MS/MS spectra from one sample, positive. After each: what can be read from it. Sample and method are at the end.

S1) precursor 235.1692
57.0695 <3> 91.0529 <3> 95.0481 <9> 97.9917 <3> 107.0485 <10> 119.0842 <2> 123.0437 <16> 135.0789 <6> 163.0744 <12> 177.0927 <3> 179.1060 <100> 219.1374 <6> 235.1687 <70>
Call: Ion C15H23O2+, likely [M+H]+ of C15H22O2; structure open. Estimated probability 0.91. Retention 406 s.
Chance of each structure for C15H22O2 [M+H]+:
  3,5-Ditert-butyl-4-hydroxybenzaldehyde, CC(C)(C)c1cc(C=O)cc(C(C)(C)C)c1O (0.21)
  3,5-Di-tert-butylsalicylaldehyde, CC(C)(C)c1cc(C=O)c(O)c(C(C)(C)C)c1 (0.15)
  something else (0.64)
Assigned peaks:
  95.0481 = C6H7O+
  107.0485 = C7H7O+
  123.0437 = C7H7O2+
  135.0789 = C9H11O+
  163.0744 = C10H11O2+
  179.1060 = C11H15O2+
  219.1374 = C14H19O2+
  235.1687 = precursor

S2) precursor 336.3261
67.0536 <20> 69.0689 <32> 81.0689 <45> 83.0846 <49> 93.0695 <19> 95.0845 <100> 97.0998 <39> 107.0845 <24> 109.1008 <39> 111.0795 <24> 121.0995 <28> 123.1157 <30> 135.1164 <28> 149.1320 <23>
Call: Ion C22H42NO+, likely [M+H]+ of C22H41NO; structure open. Estimated probability 0.91. Retention 576 s.
Assigned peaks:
  67.0536 = C5H7+
  69.0689 = C5H9+
  81.0689 = C6H9+
  83.0846 = C6H11+
  93.0695 = C7H9+
  95.0845 = C7H11+
  97.0998 = C7H13+
  107.0845 = C8H11+
  109.1008 = C8H13+
  111.0795 = C7H11O+
  121.0995 = C9H13+
  123.1157 = C9H15+
  135.1164 = C10H15+
  149.1320 = C11H17+

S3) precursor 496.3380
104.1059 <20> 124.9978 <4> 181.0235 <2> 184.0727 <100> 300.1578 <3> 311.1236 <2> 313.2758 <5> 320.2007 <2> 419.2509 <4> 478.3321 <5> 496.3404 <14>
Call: LPC 16:0, C24H50NO7P, [M+H]+; lysophosphatidylcholine by its class-specific fragments. Retention 394 s.
Assigned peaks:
  104.1059 = C5H14NO+
  184.0727 = C5H15NO4P+
  419.2509 = C21H40O6P+
  496.3404 = precursor

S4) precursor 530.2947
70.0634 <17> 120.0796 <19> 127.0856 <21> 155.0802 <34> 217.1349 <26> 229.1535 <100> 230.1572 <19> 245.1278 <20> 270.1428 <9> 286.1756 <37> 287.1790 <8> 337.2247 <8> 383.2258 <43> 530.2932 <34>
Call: Ion C27H40N5O6+, likely [M+H]+ of C27H39N5O6; structure open. Class: Polypeptides. Estimated probability 0.98. Retention 182 s.
Chance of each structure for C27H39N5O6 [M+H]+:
  CCC(C)C(NC(=O)C1CCCN1C(=O)CNC(=O)C1CCCN1C(=O)C(N)Cc1ccccc1)C(=O)O (0.30)
  CC(C)CC(NC(=O)C1CCCN1C(=O)CNC(=O)C1CCCN1C(=O)C(N)Cc1ccccc1)C(=O)O (in silico) (0.07)
  something else (0.63)
Assigned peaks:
  120.0796 = C8H10N+
  127.0856 = C6H11N2O+
  155.0802 = C7H11N2O2+
  229.1535 = C11H21N2O3+
  245.1278 = C14H17N2O2+
  270.1428 = C12H20N3O4+
  286.1756 = C13H24N3O4+
  337.2247 = C22H29N2O+
  383.2258 = C18H31N4O5+
  530.2932 = precursor

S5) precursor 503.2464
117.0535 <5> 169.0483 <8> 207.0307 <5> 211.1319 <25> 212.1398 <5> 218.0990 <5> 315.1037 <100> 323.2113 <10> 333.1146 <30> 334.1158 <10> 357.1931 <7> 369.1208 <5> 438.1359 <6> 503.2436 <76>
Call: Ion C22H40NaO11+, likely [M+Na]+ of C22H40O11; structure open. Class: Fatty Acyls. Estimated probability 0.93. Retention 255 s.
Chance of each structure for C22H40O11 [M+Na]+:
  CCCCCCCC(CC(=O)O)OC1OC(C)C(O)C(OC2OC(C)C(O)C(O)C2O)C1O (0.12)
  CCCCCCCC(CC(=O)O)OC1OC(C)C(O)C(O)C1OC1OC(C)C(O)C(O)C1O (0.12)
  something else (0.76)
Assigned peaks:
  117.0535 = C5H9O3+
  169.0483 = C8H9O4+
  211.1319 = C12H19O3+
  315.1037 = C12H20NaO8+
  503.2436 = precursor

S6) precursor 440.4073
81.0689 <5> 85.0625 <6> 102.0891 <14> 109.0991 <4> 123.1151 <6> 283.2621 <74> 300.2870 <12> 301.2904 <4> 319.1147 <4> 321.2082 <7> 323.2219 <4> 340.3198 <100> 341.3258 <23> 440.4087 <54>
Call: Ion C27H54NO3+, likely [M+H]+ of C27H53NO3; structure open. Estimated probability 0.92. Retention 421 s.
Chance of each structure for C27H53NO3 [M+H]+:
  CCCCCCCCCCCCCCCC(=O)OCCN1C(C)(C)CC(O)CC1(C)C (in silico) (0.20)
  something else (0.80)
Assigned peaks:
  81.0689 = C6H9+
  123.1151 = C9H15+
  283.2621 = C18H35O2+
  300.2870 = C18H38NO2+
  340.3198 = C21H42NO2+
  440.4087 = precursor

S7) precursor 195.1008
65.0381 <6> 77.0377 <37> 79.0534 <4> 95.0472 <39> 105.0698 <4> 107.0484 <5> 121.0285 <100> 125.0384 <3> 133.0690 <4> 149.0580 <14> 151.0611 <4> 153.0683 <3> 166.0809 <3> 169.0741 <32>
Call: Ion C11H15O3+, likely [M+H]+ of C11H14O3; structure open. Estimated probability 0.98. Retention 355 s.
Chance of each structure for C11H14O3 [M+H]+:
  Ethyl 4-ethoxybenzoate, CCOC(=O)c1ccc(OCC)cc1 (0.13)
  4-Butoxybenzoic acid, CCCCOc1ccc(C(=O)O)cc1 (0.03)
  something else (0.84)
Assigned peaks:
  65.0381 = C5H5+
  77.0377 = C6H5+
  107.0484 = C7H7O+
  121.0285 = C7H5O2+
  149.0580 = C9H9O2+

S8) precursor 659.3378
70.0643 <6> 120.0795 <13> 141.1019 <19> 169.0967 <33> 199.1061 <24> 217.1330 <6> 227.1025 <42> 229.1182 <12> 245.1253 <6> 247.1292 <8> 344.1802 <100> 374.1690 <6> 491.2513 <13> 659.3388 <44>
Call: Ion C32H47N6O9+, likely [M+H]+ of C32H46N6O9; structure open. Class: Carboxylic acids and derivatives. Estimated probability 0.99. Retention 185 s.
Chance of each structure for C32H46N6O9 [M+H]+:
  CC(N)C(=O)N1CCCC1C(=O)NC(Cc1ccccc1)C(=O)N1CCCC1C(=O)NC(CCC(=O)O)C(=O)NC(C(=O)O)C(C)C (in silico) (0.23)
  something else (0.77)
Assigned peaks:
  70.0643 = C4H8N+
  120.0795 = C8H10N+
  141.1019 = C7H13N2O+
  169.0967 = C8H13N2O2+
  199.1061 = C9H15N2O3+
  217.1330 = C13H17N2O+
  344.1802 = C15H26N3O6+
  374.1690 = C19H24N3O5+
  491.2513 = C29H35N2O5+
  659.3388 = precursor

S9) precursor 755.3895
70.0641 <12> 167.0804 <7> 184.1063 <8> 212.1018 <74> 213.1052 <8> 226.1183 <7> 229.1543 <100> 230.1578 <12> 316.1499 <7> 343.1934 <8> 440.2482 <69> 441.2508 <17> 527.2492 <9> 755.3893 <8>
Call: Ion C33H55N8O12+, likely [M+H]+ of C33H54N8O12; structure open. Estimated probability 0.95. Retention 175 s.
Assigned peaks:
  70.0641 = C4H8N+
  167.0804 = C8H11N2O2+
  184.1063 = C8H14N3O2+
  212.1018 = C9H14N3O3+
  226.1183 = C10H16N3O3+
  229.1543 = C11H21N2O3+
  755.3893 = precursor

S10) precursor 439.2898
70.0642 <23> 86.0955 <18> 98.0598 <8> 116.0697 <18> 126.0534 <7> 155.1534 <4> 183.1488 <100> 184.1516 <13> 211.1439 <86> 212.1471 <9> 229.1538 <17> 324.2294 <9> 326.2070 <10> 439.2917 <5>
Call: Ion C22H39N4O5+, likely [M+H]+ of C22H38N4O5; structure open. Class: Polypeptides. Estimated probability 0.98. Retention 178 s.
Chance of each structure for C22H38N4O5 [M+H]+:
  CC(C)CC(N)C(=O)N1CCCC1C(=O)NC(CC(C)C)C(=O)N1CCCC1C(=O)O (in silico) (0.07)
  CCC(C)C(N)C(=O)N1CCCC1C(=O)NC(CC(C)C)C(=O)N1CCCC1C(=O)O (in silico) (0.04)
  CCC(C)C(NC(=O)C1CCCN1C(=O)C(N)CC(C)C)C(=O)N1CCCC1C(=O)O (in silico) (0.03)
  something else (0.86)
Assigned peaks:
  70.0642 = C4H8N+
  86.0955 = C5H12N+
  98.0598 = C5H8NO+
  116.0697 = C5H10NO2+
  126.0534 = C6H8NO2+
  183.1488 = C10H19N2O+
  211.1439 = C11H19N2O2+
  229.1538 = C11H21N2O3+
  439.2917 = precursor

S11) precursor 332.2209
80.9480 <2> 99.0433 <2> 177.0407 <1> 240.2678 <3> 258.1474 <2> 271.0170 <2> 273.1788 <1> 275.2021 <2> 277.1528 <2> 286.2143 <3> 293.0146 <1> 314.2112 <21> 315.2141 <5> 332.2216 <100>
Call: Composition C20H30NO3+; not identified further. Estimated probability 0.92. Retention 418 s.
Assigned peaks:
  99.0433 = C5H7O2+
  258.1474 = C16H20NO2+
  286.2143 = C19H28NO+
  314.2112 = C20H28NO2+
  332.2216 = precursor

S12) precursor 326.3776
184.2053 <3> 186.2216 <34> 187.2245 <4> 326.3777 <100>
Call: [M]+ of C22H48N: Didecyl-dimethylammonium, CCCCCCCCCC[N+](C)(C)CCCCCCCCCC, or an isomer much like it. Class: Organonitrogen compounds. Estimated probability 0.96. Retention 435 s.
Chance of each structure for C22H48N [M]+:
  Didecyl-dimethylammonium, CCCCCCCCCC[N+](C)(C)CCCCCCCCCC (0.96)
  something else (0.04)
Assigned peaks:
  184.2053 = C12H26N+
  186.2216 = C12H28N+
  326.3777 = precursor

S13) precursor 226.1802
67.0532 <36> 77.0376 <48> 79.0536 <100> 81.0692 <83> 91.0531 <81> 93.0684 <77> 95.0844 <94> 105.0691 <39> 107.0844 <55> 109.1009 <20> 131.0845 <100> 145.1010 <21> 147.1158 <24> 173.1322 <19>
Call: Composition C13H24NO2+; not identified further. Estimated probability 0.99. Retention 543 s.
Assigned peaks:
  67.0532 = C5H7+
  77.0376 = C6H5+
  79.0536 = C6H7+
  81.0692 = C6H9+
  91.0531 = C7H7+
  93.0684 = C7H9+
  95.0844 = C7H11+
  105.0691 = C8H9+
  107.0844 = C8H11+
  109.1009 = C8H13+
  131.0845 = C10H11+
  145.1010 = C11H13+
  147.1158 = C11H15+
  173.1322 = C13H17+

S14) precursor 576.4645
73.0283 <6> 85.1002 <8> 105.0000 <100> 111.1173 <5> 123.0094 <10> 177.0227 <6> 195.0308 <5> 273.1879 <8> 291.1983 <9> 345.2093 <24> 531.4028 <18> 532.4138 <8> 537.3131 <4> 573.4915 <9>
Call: Ion C32H66NO5S+, likely [M+NH4]+ of C32H62O5S; structure open. Class: Carboxylic acids and derivatives. Estimated probability 0.90. Retention 673 s.
Assigned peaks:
  73.0283 = C3H5O2+
  85.1002 = C6H13+
  105.0000 = C3H5O2S+
  111.1173 = C8H15+
  123.0094 = C3H7O3S+
  195.0308 = C6H11O5S+
  273.1879 = C15H29O2S+
  291.1983 = C15H31O3S+
  531.4028 = C30H59O5S+

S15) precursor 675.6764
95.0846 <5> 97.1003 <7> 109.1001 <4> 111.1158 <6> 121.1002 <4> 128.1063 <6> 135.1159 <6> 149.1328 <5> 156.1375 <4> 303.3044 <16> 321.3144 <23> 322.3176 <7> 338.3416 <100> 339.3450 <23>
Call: Composition C44H87N2O2+; not identified further. Class: Fatty Acyls. Estimated probability 0.99. Retention 615 s.
Assigned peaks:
  95.0846 = C7H11+
  97.1003 = C7H13+
  109.1001 = C8H13+
  111.1158 = C8H15+
  121.1002 = C9H13+
  128.1063 = C7H14NO+
  135.1159 = C10H15+
  156.1375 = C9H18NO+
  303.3044 = C22H39+
  321.3144 = C22H41O+
  338.3416 = C22H44NO+

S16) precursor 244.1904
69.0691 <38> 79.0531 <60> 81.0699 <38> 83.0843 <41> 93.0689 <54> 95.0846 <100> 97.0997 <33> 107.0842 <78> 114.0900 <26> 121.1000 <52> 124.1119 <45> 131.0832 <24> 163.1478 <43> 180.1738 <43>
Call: Ion C13H26NO3+, likely [M+H]+ of C13H25NO3; structure open. Class: Fatty Acyls. Estimated probability 0.95. Retention 269 s.
Chance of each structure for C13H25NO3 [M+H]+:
  13-amino-13-oxotridecanoic acid, NC(=O)CCCCCCCCCCCC(=O)O (in silico) (0.13)
  something else (0.87)
Assigned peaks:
  69.0691 = C5H9+
  79.0531 = C6H7+
  81.0699 = C6H9+
  83.0843 = C6H11+
  93.0689 = C7H9+
  95.0846 = C7H11+
  97.0997 = C7H13+
  107.0842 = C8H11+
  114.0900 = C6H12NO+
  121.1000 = C9H13+
  124.1119 = C8H14N+
  163.1478 = C12H19+
  180.1738 = C12H22N+

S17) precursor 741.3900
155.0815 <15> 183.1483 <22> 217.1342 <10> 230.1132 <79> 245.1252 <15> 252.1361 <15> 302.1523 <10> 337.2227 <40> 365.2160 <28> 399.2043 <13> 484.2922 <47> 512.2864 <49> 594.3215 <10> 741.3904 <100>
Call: Ion C36H53N8O9+, likely [M+H]+ of C36H52N8O9; structure open. Estimated probability 0.96. Retention 175 s.
Chance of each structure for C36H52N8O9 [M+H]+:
  CCC(C)C(NC(=O)C1CCCN1C(=O)CNC(=O)C1CCCN1C(=O)C(N)Cc1ccccc1)C(=O)N1CCCC1C(=O)NC(CC(N)=O)C(=O)O (0.48)
  something else (0.52)
Assigned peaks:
  155.0815 = C7H11N2O2+
  183.1483 = C10H19N2O+
  245.1252 = C10H13N8+
  252.1361 = C17H18NO+
  337.2227 = C17H29N4O3+
  741.3904 = precursor

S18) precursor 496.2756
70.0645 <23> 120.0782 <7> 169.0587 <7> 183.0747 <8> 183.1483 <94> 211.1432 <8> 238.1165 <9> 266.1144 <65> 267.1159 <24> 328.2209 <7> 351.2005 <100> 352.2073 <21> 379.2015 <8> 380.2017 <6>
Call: Ion C23H38N5O7+, likely [M+H]+ of C23H37N5O7; structure open. Class: Polypeptides. Estimated probability 0.95. Retention 172 s.
Chance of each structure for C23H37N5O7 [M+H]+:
  CCC(C)C(NC(=O)C1CCCN1C(=O)CNC(=O)C1CCC(=O)N1)C(=O)NC(C(=O)O)C(C)C (in silico) (0.15)
  CC(C)CC(NC(=O)C1CCCN1C(=O)CNC(=O)C1CCC(=O)N1)C(=O)NC(C(=O)O)C(C)C (in silico) (0.04)
  something else (0.81)
Assigned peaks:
  70.0645 = C4H8N+
  183.0747 = C8H11N2O3+
  183.1483 = C10H19N2O+
  211.1432 = C11H19N2O2+
  238.1165 = C11H16N3O3+
  328.2209 = C16H30N3O4+
  351.2005 = C17H27N4O4+
  352.2073 = C14H30N3O7+

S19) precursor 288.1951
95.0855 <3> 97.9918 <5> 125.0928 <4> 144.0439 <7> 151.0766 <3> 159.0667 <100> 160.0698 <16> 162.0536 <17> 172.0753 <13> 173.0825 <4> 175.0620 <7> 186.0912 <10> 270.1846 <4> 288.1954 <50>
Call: Composition C18H26NO2+; not identified further. Class: Quinolines and derivatives. Estimated probability 1.00. Retention 362 s.
Assigned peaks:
  144.0439 = C9H6NO+
  159.0667 = C10H9NO+•
  162.0536 = C9H8NO2+
  172.0753 = C11H10NO+
  186.0912 = C12H12NO+
  270.1846 = C18H24NO+
  288.1954 = precursor

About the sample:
Instrument: impact
Study design: Pseudomonas aeruginosa PAO1 was grown statically for 72 h in synthetic cystic fibrosis sputum medium (SCFM1) with or without 0.5% porcine gastric mucin. The study asks how mucin changes secondary metabolite production, including siderophores. Uninoculated medium controls and standard mixes were also run.
Medium: SCFM1
Run type: medium control
Time: 72 h
Data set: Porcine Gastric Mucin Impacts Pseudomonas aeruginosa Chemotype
